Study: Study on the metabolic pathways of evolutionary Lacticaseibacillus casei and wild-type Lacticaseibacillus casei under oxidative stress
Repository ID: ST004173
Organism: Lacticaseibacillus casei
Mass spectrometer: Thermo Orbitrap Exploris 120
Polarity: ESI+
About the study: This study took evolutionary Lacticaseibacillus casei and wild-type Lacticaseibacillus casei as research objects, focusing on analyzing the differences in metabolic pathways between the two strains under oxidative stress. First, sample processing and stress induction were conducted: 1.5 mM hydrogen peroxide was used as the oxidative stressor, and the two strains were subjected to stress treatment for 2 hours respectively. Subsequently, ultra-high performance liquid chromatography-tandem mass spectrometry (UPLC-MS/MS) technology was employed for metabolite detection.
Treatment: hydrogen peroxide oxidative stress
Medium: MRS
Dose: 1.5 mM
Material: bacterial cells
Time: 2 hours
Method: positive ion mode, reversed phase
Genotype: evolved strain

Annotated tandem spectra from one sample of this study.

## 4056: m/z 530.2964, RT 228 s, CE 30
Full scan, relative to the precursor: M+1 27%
(70.0651,27.9) (C4H8N+),(89.0597,6.1),(120.0807,8.2) (C8H10N+),(127.0866,16.6) (C6H11N2O+),(133.0857,2.0),(155.0815,38.3) (C7H11N2O2+),(183.1494,2.7),(217.1338,2.8),(229.1545,100.0) (C11H21N2O3+),(245.1286,2.7),(274.1553,2.8),(284.1389,5.2) (C16H18N3O2+),(302.1495,3.3)
Result: Likely formula C27H39N5O6 ([M+H]+, ion C27H40N5O6+). Class: Polypeptides.
Candidates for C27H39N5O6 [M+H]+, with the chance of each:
  CCC(C)C(NC(=O)C1CCCN1C(=O)C(Cc1ccccc1)NC(=O)C1CCCN1C(=O)CN)C(=O)O (49%)
  CC(C)CC(NC(=O)C1CCCN1C(=O)C(Cc1ccccc1)NC(=O)C1CCCN1C(=O)CN)C(=O)O (21%)
  not listed (30%)

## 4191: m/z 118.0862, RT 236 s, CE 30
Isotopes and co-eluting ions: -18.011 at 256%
(59.0730,1.2),(72.0808,34.3) (C4H10N+ (loss of CH2O2)),(118.0862,100.0) (C5H12NO2+ (precursor))
Result: The ion is C5H12NO2+. Class: Carboxylic acids and derivatives.

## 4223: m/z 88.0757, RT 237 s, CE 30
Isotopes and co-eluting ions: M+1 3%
(43.0179,1.6) (C2H3O+ (loss of C2H7N)),(46.0652,9.4) (C2H8N+ (loss of C2H2O)),(60.0445,0.6) (C2H6NO+ (loss of C2H4)),(70.0652,4.9) (C4H8N+ (loss of H2O)),(71.0128,0.6),(71.0491,1.0) (C4H7O+ (loss of NH3)),(88.0757,100.0) (C4H10NO+ (precursor))
Result: Likely formula C4H9NO ([M+H]+, ion C4H10NO+).
Candidates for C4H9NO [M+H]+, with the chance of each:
  Dimethylacetamide, CC(=O)N(C)C (29%)
  N-ethylacetamide, CCNC(C)=O (5%)
  Isobutyramide, CC(C)C(N)=O (3%)
  not listed (63%)

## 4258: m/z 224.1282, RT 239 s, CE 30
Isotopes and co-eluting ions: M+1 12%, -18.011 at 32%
(58.0652,11.6) (C3H8N+),(60.0808,7.1) (C3H10N+),(79.0544,5.0) (C6H7+),(93.0699,14.9) (C7H9+),(119.0491,1.6),(121.0648,17.3) (C8H9O+),(137.9642,2.9),(138.9719,1.9),(141.9351,1.2),(155.9750,2.2),(156.9829,3.1),(165.0547,54.2) (C9H9O3+ (loss of C3H9N)),(178.9904,1.6),(182.9621,2.6),(200.9717,3.1),(224.1281,100.0) (C12H18NO3+ (precursor))
Result: The ion is C12H18NO3+.

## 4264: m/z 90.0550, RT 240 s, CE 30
(44.0495,100.0) (C2H6N+ (loss of CH2O2)),(72.0807,3.4),(77.9988,6.8),(87.0041,5.7),(90.0550,51.8) (C3H8NO2+ (precursor))
Result: Likely formula C3H7NO2 ([M+H]+, ion C3H8NO2+). Class: Carboxylic acids and derivatives.
Candidates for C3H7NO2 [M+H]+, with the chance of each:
  Alanine, CC(N)C(=O)O (29%)
  Sarcosine, CNCC(=O)O (12%)
  not listed (59%)

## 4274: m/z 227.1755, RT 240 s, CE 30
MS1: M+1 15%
(83.0855,3.7),(86.0601,3.4),(86.0964,15.4) (C5H12N+),(100.1120,100.0) (C6H14N+),(114.0548,2.2),(181.1341,2.2),(209.1649,26.6) (C12H21N2O+ (loss of H2O)),(210.1850,2.3),(227.1754,32.1) (C12H23N2O2+ (precursor))
Result: The ion is C12H23N2O2+.

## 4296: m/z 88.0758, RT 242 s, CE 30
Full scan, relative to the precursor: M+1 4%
(43.0179,1.5) (C2H3O+ (loss of C2H7N)),(46.0651,8.6) (C2H8N+ (loss of C2H2O)),(70.0651,5.1) (C4H8N+ (loss of H2O)),(71.0491,0.9) (C4H7O+ (loss of NH3)),(88.0757,100.0) (C4H10NO+ (precursor))
Result: Likely formula C4H9NO ([M+H]+, ion C4H10NO+).
Candidates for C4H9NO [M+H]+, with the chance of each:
  Dimethylacetamide, CC(=O)N(C)C (37%)
  N-ethylacetamide, CCNC(C)=O (11%)
  not listed (52%)

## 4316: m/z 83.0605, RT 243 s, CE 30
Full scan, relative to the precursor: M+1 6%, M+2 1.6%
(42.0338,100.0) (C2H4N+ (loss of C2H3N)),(59.0491,2.7)
Result: The ion is C4H7N2+.

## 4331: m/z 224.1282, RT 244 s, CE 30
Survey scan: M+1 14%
(58.0651,9.5) (C3H8N+),(60.0808,6.7) (C3H10N+),(79.0543,3.7) (C6H7+),(93.0699,12.9) (C7H9+),(119.0493,1.1),(121.0648,16.1) (C8H9O+),(137.9646,1.2),(138.9724,1.3),(155.9747,2.3),(156.9830,2.8),(159.9459,1.1),(165.0546,48.0) (C9H9O3+ (loss of C3H9N)),(177.9552,1.4),(178.9906,1.4),(182.9617,2.2),(200.9725,4.1),(224.1280,100.0) (C12H18NO3+ (precursor))
Result: The ion is C12H18NO3+.

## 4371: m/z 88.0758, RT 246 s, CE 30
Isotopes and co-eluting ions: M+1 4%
(43.0179,1.4) (C2H3O+ (loss of C2H7N)),(46.0652,8.4) (C2H8N+ (loss of C2H2O)),(60.0445,0.6) (C2H6NO+ (loss of C2H4)),(70.0652,5.1) (C4H8N+ (loss of H2O)),(71.0492,0.9) (C4H7O+ (loss of NH3)),(88.0757,100.0) (C4H10NO+ (precursor))
Result: Likely formula C4H9NO ([M+H]+, ion C4H10NO+).
Candidates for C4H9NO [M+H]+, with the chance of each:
  Dimethylacetamide, CC(=O)N(C)C (37%)
  N-ethylacetamide, CCNC(C)=O (11%)
  not listed (52%)

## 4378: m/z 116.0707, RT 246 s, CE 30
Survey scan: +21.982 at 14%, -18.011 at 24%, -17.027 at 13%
(42.0338,10.9) (C2H4N+ (loss of C3H6O2)),(58.0650,2.2),(60.0443,4.0) (C2H6NO+ (loss of C3H4O)),(70.0652,92.0) (C4H8N+ (loss of CH2O2)),(74.0237,6.2) (C2H4NO2+ (loss of C3H6)),(74.9376,6.0),(88.0757,6.2) (C4H10NO+ (loss of CO)),(98.0600,8.0) (C5H8NO+ (loss of H2O)),(99.0437,3.6),(108.9615,5.1),(116.0706,100.0) (C5H10NO2+ (precursor))
Result: The ion is C5H10NO2+. Class: Carboxylic acids and derivatives.

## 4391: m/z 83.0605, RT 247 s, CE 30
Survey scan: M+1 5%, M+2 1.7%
(42.0338,100.0) (C2H4N+ (loss of C2H3N)),(59.0492,3.2),(83.0604,2.3) (C4H7N2+ (precursor))
Result: The ion is C4H7N2+.

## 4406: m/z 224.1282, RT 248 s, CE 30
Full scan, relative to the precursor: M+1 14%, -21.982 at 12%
(58.0652,10.6) (C3H8N+),(60.0808,7.2) (C3H10N+),(79.0542,3.9) (C6H7+),(93.0699,12.4) (C7H9+),(119.0491,1.2),(121.0648,15.7) (C8H9O+),(137.9638,2.0),(138.9723,1.2),(155.9750,2.4),(156.9827,3.2),(159.9458,1.7),(165.0546,48.5) (C9H9O3+ (loss of C3H9N)),(177.9555,1.6),(178.9907,1.7),(179.9981,1.0),(182.9624,1.9),(200.9727,4.4),(224.1280,100.0) (C12H18NO3+ (precursor))
Result: The ion is C12H18NO3+.

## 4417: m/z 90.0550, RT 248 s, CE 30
(44.0495,100.0) (C2H6N+ (loss of CH2O2)),(72.0807,3.8),(77.9988,4.0),(87.0039,3.6),(90.0549,59.6) (C3H8NO2+ (precursor))
Result: Likely formula C3H7NO2 ([M+H]+, ion C3H8NO2+). Class: Carboxylic acids and derivatives.
Candidates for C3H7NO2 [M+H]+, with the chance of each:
  Alanine, CC(N)C(=O)O (29%)
  Sarcosine, CNCC(=O)O (12%)
  not listed (59%)

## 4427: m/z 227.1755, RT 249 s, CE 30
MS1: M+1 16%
(83.0854,3.2),(86.0600,3.3),(86.0964,14.0) (C5H12N+),(100.1120,100.0) (C6H14N+),(117.1386,2.1),(209.1648,28.6) (C12H21N2O+ (loss of H2O)),(227.1755,41.6) (C12H23N2O2+ (precursor))
Result: The ion is C12H23N2O2+.

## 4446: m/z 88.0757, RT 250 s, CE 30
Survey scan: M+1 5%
(43.0178,1.4) (C2H3O+ (loss of C2H7N)),(46.0651,8.4) (C2H8N+ (loss of C2H2O)),(70.0651,5.3) (C4H8N+ (loss of H2O)),(71.0491,0.9) (C4H7O+ (loss of NH3)),(88.0757,100.0) (C4H10NO+ (precursor))
Result: Likely formula C4H9NO ([M+H]+, ion C4H10NO+).
Candidates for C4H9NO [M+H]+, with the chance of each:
  Dimethylacetamide, CC(=O)N(C)C (21%)
  N-ethylacetamide, CCNC(C)=O (11%)
  not listed (68%)

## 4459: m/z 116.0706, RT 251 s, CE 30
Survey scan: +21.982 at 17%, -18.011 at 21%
(42.0339,9.2) (C2H4N+ (loss of C3H6O2)),(58.0653,2.7),(60.0444,5.1) (C2H6NO+ (loss of C3H4O)),(70.0652,82.0) (C4H8N+ (loss of CH2O2)),(71.0685,1.7),(74.0237,4.6) (C2H4NO2+ (loss of C3H6)),(74.0597,2.4),(74.9374,6.2),(88.0755,6.1) (C4H10NO+ (loss of CO)),(98.0598,9.0) (C5H8NO+ (loss of H2O)),(99.0443,2.5),(108.9614,7.6),(116.0706,100.0) (C5H10NO2+ (precursor))
Result: The ion is C5H10NO2+.

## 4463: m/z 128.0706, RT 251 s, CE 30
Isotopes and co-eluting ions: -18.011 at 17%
(44.0496,2.0),(55.0542,2.3) (C4H7+ (loss of C2H3NO2)),(69.0699,4.3) (C5H9+ (loss of CHNO2)),(72.0447,1.4),(80.0495,1.4),(82.0652,52.1) (C5H8N+ (loss of CH2O2)),(84.0445,5.2) (C4H6NO+ (loss of C2H4O)),(86.0599,4.4) (C4H8NO+ (loss of C2H2O)),(86.0964,2.1),(87.0554,1.9),(100.0758,9.8) (C5H10NO+ (loss of CO)),(110.0601,9.3) (C6H8NO+ (loss of H2O)),(128.0707,100.0) (C6H10NO2+ (precursor))
Result: The ion is C6H10NO2+.

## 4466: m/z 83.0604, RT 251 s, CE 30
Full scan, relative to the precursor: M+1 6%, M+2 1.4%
(42.0338,100.0) (C2H4N+ (loss of C2H3N)),(59.0492,2.9),(83.0604,2.2) (C4H7N2+ (precursor))
Result: The ion is C4H7N2+.

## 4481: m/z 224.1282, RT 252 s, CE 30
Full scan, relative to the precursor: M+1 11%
(58.0652,10.4) (C3H8N+),(60.0808,5.9) (C3H10N+),(79.0543,3.7) (C6H7+),(93.0699,14.1) (C7H9+),(119.0489,1.4),(121.0648,15.0) (C8H9O+),(137.9641,1.8),(138.9720,1.6),(141.9352,1.1),(155.9747,2.8),(156.9828,3.6),(159.9456,2.2),(165.0546,47.1) (C9H9O3+ (loss of C3H9N)),(177.9571,1.6),(178.9908,1.8),(182.9620,2.8),(200.9719,4.9),(224.1280,100.0) (C12H18NO3+ (precursor))
Result: The ion is C12H18NO3+.

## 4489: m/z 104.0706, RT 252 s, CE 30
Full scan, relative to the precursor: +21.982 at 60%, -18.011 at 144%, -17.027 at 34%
(44.0496,7.2) (C2H6N+ (loss of C2H4O2)),(58.0651,63.3) (C3H8N+ (loss of CH2O2)),(61.0397,7.8),(63.0038,4.4),(69.0335,6.5) (C4H5O+ (loss of H2O + NH3)),(72.0093,8.5),(81.0142,15.0),(86.0601,37.2) (C4H8NO+ (loss of H2O)),(87.0441,90.4) (C4H7O2+ (loss of NH3)),(104.0707,100.0) (C4H10NO2+ (precursor))
Result: Likely formula C4H9NO2 ([M+H]+, ion C4H10NO2+).
Candidates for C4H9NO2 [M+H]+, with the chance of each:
  gamma-Aminobutyric acid, NCCCC(=O)O (19%)
  not listed (81%)

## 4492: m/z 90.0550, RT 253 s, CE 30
(44.0495,100.0) (C2H6N+ (loss of CH2O2)),(72.0809,2.2),(77.9987,2.6),(87.0043,2.7),(90.0550,60.2) (C3H8NO2+ (precursor))
Result: The ion is C3H8NO2+. Class: Carboxylic acids and derivatives. Possibly formed in the source.

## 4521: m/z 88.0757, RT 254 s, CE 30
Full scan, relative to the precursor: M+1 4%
(43.0178,1.6) (C2H3O+ (loss of C2H7N)),(46.0651,9.0) (C2H8N+ (loss of C2H2O)),(70.0651,4.7) (C4H8N+ (loss of H2O)),(71.0491,0.7) (C4H7O+ (loss of NH3)),(88.0757,100.0) (C4H10NO+ (precursor))
Result: Likely formula C4H9NO ([M+H]+, ion C4H10NO+).
Candidates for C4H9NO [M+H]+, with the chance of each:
  Dimethylacetamide, CC(=O)N(C)C (21%)
  N-ethylacetamide, CCNC(C)=O (11%)
  not listed (68%)

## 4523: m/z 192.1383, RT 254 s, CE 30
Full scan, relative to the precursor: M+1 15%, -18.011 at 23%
(55.0035,2.3),(58.0652,11.2) (C3H8N+),(119.0853,2.8) (C9H11+ (loss of C3H7NO)),(133.0648,44.8) (C9H9O+ (loss of C3H9N)),(141.9075,2.3),(192.1383,100.0) (C12H18NO+ (precursor))
Result: The ion is C12H18NO+.
Candidates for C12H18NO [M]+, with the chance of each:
  (4-acetylphenyl)methyl-trimethylazanium, CC(=O)c1ccc(C[N+](C)(C)C)cc1 (13%)
  not listed (87%)

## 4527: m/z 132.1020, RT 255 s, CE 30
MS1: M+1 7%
(42.0338,4.1) (C2H4N+ (loss of C4H10O2)),(78.9990,9.7),(79.9967,3.7),(86.0964,100.0) (C5H12N+ (loss of CH2O2)),(88.0042,17.6),(89.0019,8.0),(91.0089,2.8),(100.0141,3.4),(111.0202,42.1),(112.0179,18.2),(115.9641,2.9),(132.1019,9.3) (C6H14NO2+ (precursor))
Result: The ion is C6H14NO2+. Possibly formed in the source.

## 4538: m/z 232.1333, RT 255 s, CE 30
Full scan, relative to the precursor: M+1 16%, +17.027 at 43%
(86.0964,1.9),(106.0499,2.0),(174.1284,2.2) (C12H16N+ (loss of C2H2O2)),(190.0977,2.6),(204.1019,49.0) (C12H14NO2+ (loss of C2H4)),(217.1103,2.6),(232.1332,100.0) (C14H18NO2+ (precursor))
Result: The ion is C14H18NO2+.

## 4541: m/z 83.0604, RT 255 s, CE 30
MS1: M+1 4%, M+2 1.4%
(42.0338,100.0) (C2H4N+ (loss of C2H3N)),(59.0492,2.7),(83.0604,2.4) (C4H7N2+ (precursor))
Result: The ion is C4H7N2+.

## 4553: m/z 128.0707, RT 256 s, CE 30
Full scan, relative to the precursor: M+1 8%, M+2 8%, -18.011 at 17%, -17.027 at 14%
(44.0495,2.5) (C2H6N+ (loss of C4H4O2)),(55.0545,1.8),(58.0650,1.7),(69.0702,1.1),(72.0808,1.7),(79.0558,1.1),(82.0651,52.8) (C5H8N+ (loss of CH2O2)),(83.0489,1.9),(84.0444,4.9) (C4H6NO+ (loss of C2H4O)),(86.0602,3.9) (C4H8NO+ (loss of C2H2O)),(86.0964,2.1),(87.0554,2.0),(100.0759,8.3) (C5H10NO+ (loss of CO)),(110.0601,10.6) (C6H8NO+ (loss of H2O)),(123.0917,1.5),(128.0707,100.0) (C6H10NO2+ (precursor))
Result: The ion is C6H10NO2+. Possibly formed in the source.

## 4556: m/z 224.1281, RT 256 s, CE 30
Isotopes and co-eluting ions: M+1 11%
(58.0652,9.3) (C3H8N+),(60.0808,6.3) (C3H10N+),(79.0543,4.1) (C6H7+),(93.0699,13.0) (C7H9+),(121.0647,15.3) (C8H9O+),(137.9643,2.6),(138.9724,2.0),(141.9355,1.1),(155.9746,3.3),(156.9828,3.8),(159.9458,2.1),(165.0546,47.1) (C9H9O3+ (loss of C3H9N)),(177.9563,1.8),(178.9910,2.9),(179.9984,1.2),(182.9621,2.9),(200.9722,5.4),(224.1279,100.0) (C12H18NO3+ (precursor))
Result: The ion is C12H18NO3+.
